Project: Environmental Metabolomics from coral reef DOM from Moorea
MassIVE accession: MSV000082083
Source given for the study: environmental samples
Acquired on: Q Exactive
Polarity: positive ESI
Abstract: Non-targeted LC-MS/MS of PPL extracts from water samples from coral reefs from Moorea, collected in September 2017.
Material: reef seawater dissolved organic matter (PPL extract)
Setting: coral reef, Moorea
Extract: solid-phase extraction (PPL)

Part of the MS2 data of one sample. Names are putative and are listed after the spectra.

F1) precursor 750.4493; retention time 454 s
strong (>30%): 87.044 [C4H7O2+] 89.060 [C4H9O2+] 117.055 [C5H9O3+] 131.070 [C6H11O3+] 133.086
medium (5-30%): 81.070 [C6H9+] 99.044 [C5H7O2+] 99.081 [C6H11O+] 113.096 [C7H13O+] 161.082 [C7H13O4+] 171.102 [C9H15O3+] 175.097 [C8H15O4+] 177.113 [C8H17O4+]
weak (<5%): 103.075 117.091 [C6H13O2+] 143.107 [C8H15O2+] 195.123
F2) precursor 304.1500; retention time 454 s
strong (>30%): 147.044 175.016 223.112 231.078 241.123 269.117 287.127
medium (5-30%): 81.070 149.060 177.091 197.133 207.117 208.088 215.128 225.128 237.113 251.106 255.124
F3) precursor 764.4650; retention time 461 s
strong (>30%): 87.044 [C4H7O2+] 99.044 [C5H7O2+] 131.070 [C6H11O3+]
medium (5-30%): 89.060 [C4H9O2+] 99.081 [C6H11O+] 117.055 [C5H9O3+] 133.086 175.097 [C8H15O4+]
weak (<5%): 81.070 103.075 161.081 205.107 219.123
F4) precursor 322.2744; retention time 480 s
strong (>30%): 101.060 [C5H9O2+] 118.086 [C5H12NO2+] 130.087 [C6H12NO2+] 184.134 [C10H18NO2+] 186.149 [C10H20NO2+] 252.196 [C15H26NO2+ (loss of C5H10)] 254.212 [C15H28NO2+ (loss of C5H8)] 322.275 [C20H36NO2+ (precursor)]
medium (5-30%): 84.081 [C5H10N+] 98.060 [C5H8NO+] 116.071 [C5H10NO2+] 166.159 [C11H20N+] 198.149 [C11H20NO2+]
weak (<5%): 84.045 [C4H6NO+] 134.097 152.107 [C9H14NO+] 305.175
F5) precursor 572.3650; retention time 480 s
strong (>30%): 229.144 [C12H21O4+]
medium (5-30%): 87.044 [C4H7O2+] 89.060 [C4H9O2+] 99.044 [C5H7O2+] 125.096 [C8H13O+] 133.086
weak (<5%): 81.070 97.102 [C7H13+] 107.086 117.055 131.070 135.081 177.112 215.127 [C11H19O4+] 259.155 303.181 447.348
F6) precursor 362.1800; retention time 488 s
strong (>30%): 143.071 [C7H11O3+] 155.071 [C8H11O3+]
medium (5-30%): 81.070 [C6H9+] 83.049 [C5H7O+] 87.044 [C4H7O2+] 107.086 [C8H11+] 123.081 [C8H11O+] 125.060 [C7H9O2+] 161.097 [C11H13O+] 173.081 [C8H13O4+] 241.107 [C12H17O5+] 253.108 [C13H17O5+] 259.116 295.154 327.159 330.172 344.191 345.156
F7) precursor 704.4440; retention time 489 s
strong (>30%): 89.060 [C4H9O2+] 229.144 [C12H21O4+]
medium (5-30%): 87.044 [C4H7O2+] 99.044 [C5H7O2+] 117.055 [C5H9O3+] 133.086
weak (<5%): 81.070 95.049 97.101 107.086 125.096 127.076 131.071 177.113 215.129 229.167 247.097
F8) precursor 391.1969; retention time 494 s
strong (>30%): 83.049 [C5H7O+] 87.044 [C4H7O2+] 101.060 [C5H9O2+]
medium (5-30%): 115.075 [C6H11O2+] 119.070 [C5H11O3+] 149.023 [C8H5O3+] 155.070 [C8H11O3+] 169.086 [C9H13O3+] 173.081 [C8H13O4+] 187.097 [C9H15O4+] 205.107 [C9H17O5+]
weak (<5%): 105.055 [C4H9O3+] 133.101 157.102 253.122 281.153 313.179 373.206
F9) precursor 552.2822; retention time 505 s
strong (>30%): 136.076 [C8H10NO+] 171.150 [C9H19N2O+]
medium (5-30%): 89.060 99.044 [C5H7O2+] 120.045 [C7H6NO+] 146.060 [C9H8NO+] 163.087 [C9H11N2O+] 174.055 [C10H8NO2+] 181.098 [C9H13N2O2+] 199.144 [C10H19N2O2+] 235.145 [C13H19N2O2+] 262.155 [C14H20N3O2+] 263.139 [C14H19N2O3+] 273.122 290.149 [C15H20N3O3+] 354.145 [C19H20N3O4+] 389.218 [C20H29N4O4+] 453.216
F10) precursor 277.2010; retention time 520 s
strong (>30%): 171.138 [C10H19O2+]
medium (5-30%): 121.065 [C8H9O+] 163.076 217.123
weak (<5%): 93.070 95.049 107.086 131.086 135.081 143.086 [C11H11+] 157.102 175.112 185.097 199.112 203.107 245.117 259.133 259.169
F11) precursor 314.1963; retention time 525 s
strong (>30%): 109.101 [C8H13+] 133.101 151.112 [C10H15O+] 254.175 [C14H24NO3+ (loss of C2H4O2)] 282.170 [C15H24NO4+ (loss of CH4O)]
medium (5-30%): 81.070 [C6H9+] 91.054 [C7H7+] 93.070 [C7H9+] 104.071 [C4H10NO2+] 105.070 [C8H9+] 107.086 [C8H11+] 123.117 [C9H15+] 179.107 [C11H15O2+] 183.138 [C11H19O2+] 223.113 229.144 [C12H21O4+ (loss of C4H7NO)] 296.236 314.192
F12) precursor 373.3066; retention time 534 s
strong (>30%): 115.087 [C5H11N2O+]
medium (5-30%): 97.076 [C5H9N2+] 130.086 [C6H12NO2+] 172.097 [C8H14NO3+] 256.227 [C15H30NO2+] 270.243 [C16H32NO2+] 323.269 [C19H35N2O2+ (loss of CH6O2)] 341.280 [C19H37N2O3+ (loss of CH4O)] 355.296 [C20H39N2O3+ (loss of H2O)] 356.280 [C20H38NO4+ (loss of NH3)] 373.305 [C20H41N2O4+ (precursor)]
weak (<5%): 112.076 113.071 129.102 [C6H13N2O+] 147.113 305.259 [C19H33N2O+ (loss of CH8O3)] 337.286 338.270 [C20H36NO3+ (loss of H2O + NH3)]

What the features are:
F1 (750.4493): C33H68NO17+; most likely C33H64O17 as [M+NH4]+. No structure assigned. Likely class: Carboxylic acids and derivatives.
Possible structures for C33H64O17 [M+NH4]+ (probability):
0.04 COC(=O)COCCOCCOCCOCCOCCOCCOCCOCCOCCOCCOCCOCCOCC(=O)OC(C)(C)C
0.04 CC(C)(C)OC(=O)COCCOCCOCCOCCOCCOCCOCCOCCOCCOCCOCCOCCOCCC(=O)O
0.04 CCOC(=O)CCOCCOCCOCCOCCOCCOCCOCCOCCOCCOCCOCCOCCOCCC(=O)OC
0.88 other
F2 (304.1500): No annotation.
F3 (764.4650): C34H70NO17+; most likely C34H66O17 as [M+NH4]+. No structure assigned. Estimated probability 0.96.
Possible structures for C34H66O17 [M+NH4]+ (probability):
0.16 COC(=O)CCOCCOCCOCCOCCOCCOCCOCCOCCOCCOCCOCCOCCOCC(=O)OC(C)(C)C
0.07 C=COCCOCCOCCOCCOCCOCCOCCOCCOCCOCCOCCOCCOCCOCCOCCC(=O)OC (in silico)
0.77 other
F4 (322.2744): The ion is C20H36NO2+.
F5 (572.3650): C26H54NO12+; most likely C26H50O12 as [M+NH4]+. No structure assigned. Estimated probability 0.96.
Possible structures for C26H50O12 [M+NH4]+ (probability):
0.10 O=C(CCCCCCCCC(=O)OCCOCCOCCOCCO)OCCOCCOCCOCCO
0.08 O=C(O)CCCCCCCCC(=O)OCCOCCOCCOCCOCCOCCOCCOCCO (in silico)
0.06 COC(=O)CCCCCCCC(=O)OCCOCCOCCOCCOCCOCCOCCOCCO (in silico)
0.76 other
F6 (362.1800): C16H28NO8+; most likely C16H24O8 as [M+NH4]+. No structure assigned. Estimated probability 0.95.
Possible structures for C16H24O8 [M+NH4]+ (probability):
0.53 CC1CC(=O)OC(C)CC(=O)OC(C)CC(=O)OC(C)CC(=O)O1
0.47 other
F7 (704.4440): C32H66NO15+; most likely C32H62O15 as [M+NH4]+. No structure assigned.
Possible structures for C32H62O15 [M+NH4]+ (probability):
0.16 COC(=O)CCCCCCCC(=O)OCCOCCOCCOCCOCCOCCOCCOCCOCCOCCOCCO (in silico)
0.84 other
F8 (391.1969): C18H31O9+; most likely C18H30O9 as [M+H]+. No structure assigned. Likely class: Carboxylic acids and derivatives. Estimated probability 0.96.
F9 (552.2822): The ion is C29H38N5O6+. Estimated probability 0.93.
F10 (277.2010): C14H29O5+; most likely C14H28O5 as [M+H]+. No structure assigned.
Possible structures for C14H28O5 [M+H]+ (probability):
0.17 2-[2-(2-hydroxyethoxy)ethoxy]ethyl octanoate, CCCCCCCC(=O)OCCOCCOCCO
0.83 other
F11 (314.1963): Best ion formula, uncertain: C16H28NO5+.
F12 (373.3066): C20H41N2O4+; most likely C20H40N2O4 as [M+H]+. No structure assigned. Likely class: Carboxylic acids and derivatives.
Possible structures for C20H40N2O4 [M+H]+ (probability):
0.06 CCCCCCCCCCCCC(O)CC(=O)NC(CCCN)C(=O)O (in silico)
0.94 other
